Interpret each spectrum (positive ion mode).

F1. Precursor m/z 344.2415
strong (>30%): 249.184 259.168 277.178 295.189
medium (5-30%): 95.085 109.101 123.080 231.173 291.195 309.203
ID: Likely formula C18H30O5 ([M+NH4]+, ion C18H34NO5+). Retention 8.8 min.

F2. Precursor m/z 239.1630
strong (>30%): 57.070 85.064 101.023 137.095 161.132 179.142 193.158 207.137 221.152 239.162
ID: Assigned ions: 193.158 C13H21O+, 85.064 C5H9O+. The ion is C14H23O3+. Retention 8.8 min.

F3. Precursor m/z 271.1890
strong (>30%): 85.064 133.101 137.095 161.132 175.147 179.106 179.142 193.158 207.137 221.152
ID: Main product ions: 221.152 C14H21O2+, 207.137 C13H19O2+, 193.158 C13H21O+, 161.132 C12H17+, 133.101 C10H13+, 85.064 C5H9O+. Likely formula C15H26O4 ([M+H]+, ion C15H27O4+). Retention 8.9 min.

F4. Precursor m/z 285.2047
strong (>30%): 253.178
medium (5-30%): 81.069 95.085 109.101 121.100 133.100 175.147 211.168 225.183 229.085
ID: Main product ions: 253.178 C15H25O3+, 225.183 C14H25O2+, 175.147 C13H19+, 133.100 C10H13+, 95.085 C7H11+, 81.069 C6H9+. Likely formula C16H28O4 ([M+H]+, ion C16H29O4+). Retention 8.8 min.

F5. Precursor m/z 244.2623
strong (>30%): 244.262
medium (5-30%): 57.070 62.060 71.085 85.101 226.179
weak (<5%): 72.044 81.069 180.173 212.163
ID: Likely formula C15H33NO ([M+H]+, ion C15H34NO+). Retention 8.8 min.
Candidates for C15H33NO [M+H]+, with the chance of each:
2-(tridecan-2-ylamino)ethanol, CCCCCCCCCCCC(C)NCCO 0.15
other 0.85

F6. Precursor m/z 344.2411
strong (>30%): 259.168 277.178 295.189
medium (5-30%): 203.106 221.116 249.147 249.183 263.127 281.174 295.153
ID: Likely formula C18H30O5 ([M+NH4]+, ion C18H34NO5+). Retention 8.9 min.

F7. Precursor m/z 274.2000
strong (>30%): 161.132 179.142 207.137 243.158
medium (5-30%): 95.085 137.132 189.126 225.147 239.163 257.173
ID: Peaks explained: 243.158 C13H23O4+, 207.137 C13H19O2+, 179.142 C12H19O+. The ion is C14H28NO4+. Retention 8.8 min.

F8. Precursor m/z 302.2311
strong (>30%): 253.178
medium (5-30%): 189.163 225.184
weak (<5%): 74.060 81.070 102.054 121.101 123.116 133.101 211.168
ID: Assigned ions: 253.178 C15H25O3+, 225.184 C14H25O2+, 189.163 C14H21+, 123.116 C9H15+. The ion is C16H32NO4+. Retention 8.8 min.

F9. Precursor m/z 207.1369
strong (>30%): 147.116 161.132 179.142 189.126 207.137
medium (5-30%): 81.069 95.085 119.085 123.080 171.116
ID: The ion is C13H19O2+. Retention 8.8 min.

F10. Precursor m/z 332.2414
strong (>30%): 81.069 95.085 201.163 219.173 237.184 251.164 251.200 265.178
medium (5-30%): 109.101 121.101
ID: Assigned ions: 265.178 C16H25O3+, 251.200 C16H27O2+, 237.184 C15H25O2+, 219.173 C15H23O+, 201.163 C15H21+, 95.085 C7H11+. Likely formula C17H30O5 ([M+NH4]+, ion C17H34NO5+). Retention 8.8 min.

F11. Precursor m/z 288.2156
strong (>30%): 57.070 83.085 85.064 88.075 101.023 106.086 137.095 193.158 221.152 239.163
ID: Peaks explained: 239.163 C14H23O3+, 221.152 C14H21O2+, 101.023 C4H5O3+. The ion is C15H30NO4+. Retention 8.8 min.

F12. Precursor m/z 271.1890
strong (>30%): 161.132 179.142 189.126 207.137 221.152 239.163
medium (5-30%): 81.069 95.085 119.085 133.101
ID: Likely formula C15H26O4 ([M+H]+, ion C15H27O4+). Retention 8.8 min.

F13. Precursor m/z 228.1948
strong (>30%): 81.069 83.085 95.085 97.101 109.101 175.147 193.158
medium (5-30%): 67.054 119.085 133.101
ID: The ion is C13H26NO2+. Likely class: Fatty Acyls. Retention 8.8 min.

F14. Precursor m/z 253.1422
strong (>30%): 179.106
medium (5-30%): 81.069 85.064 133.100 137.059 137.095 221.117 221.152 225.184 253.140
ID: Likely formula C14H20O4 ([M+H]+, ion C14H21O4+). Retention 8.8 min.

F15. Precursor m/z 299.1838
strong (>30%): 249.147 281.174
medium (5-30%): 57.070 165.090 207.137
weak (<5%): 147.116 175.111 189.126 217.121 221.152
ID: The ion is C16H27O5+. Retention 8.9 min.

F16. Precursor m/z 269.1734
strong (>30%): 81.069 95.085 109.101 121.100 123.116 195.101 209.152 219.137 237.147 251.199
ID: Assigned ions: 209.152 C13H21O2+, 195.101 C11H15O3+, 109.101 C8H13+, 95.085 C7H11+. The ion is C15H25O4+. Retention 8.8 min.

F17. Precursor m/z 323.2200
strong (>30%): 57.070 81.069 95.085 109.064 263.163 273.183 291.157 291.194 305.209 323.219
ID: Peaks explained: 109.064 C7H9O+, 57.070 C4H9+. The ion is C19H31O4+. Retention 8.8 min.

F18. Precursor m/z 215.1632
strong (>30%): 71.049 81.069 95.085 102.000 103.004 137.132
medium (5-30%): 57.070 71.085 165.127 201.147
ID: Assigned ions: 137.132 C10H17+, 81.069 C6H9+. Likely formula C12H22O3 ([M+H]+, ion C12H23O3+). Retention 8.8 min.

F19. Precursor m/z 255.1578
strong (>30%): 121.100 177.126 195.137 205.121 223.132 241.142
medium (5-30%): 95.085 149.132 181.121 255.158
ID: The ion is C14H23O4+. Retention 8.8 min.

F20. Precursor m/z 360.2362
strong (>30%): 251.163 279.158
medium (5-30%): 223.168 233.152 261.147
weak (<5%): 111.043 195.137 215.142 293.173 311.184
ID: Assigned ions: 279.158 C16H23O4+, 251.163 C15H23O3+. Likely formula C18H30O6 ([M+NH4]+, ion C18H34NO6+). Retention 8.8 min.

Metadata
Source given for the study: environmental samples
Preparation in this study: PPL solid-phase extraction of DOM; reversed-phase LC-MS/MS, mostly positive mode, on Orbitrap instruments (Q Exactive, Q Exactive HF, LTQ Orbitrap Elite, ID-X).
Method: laboratory 30
Material: algae extract 15% in marine DOM
Extract: PPL solid-phase extraction
Study: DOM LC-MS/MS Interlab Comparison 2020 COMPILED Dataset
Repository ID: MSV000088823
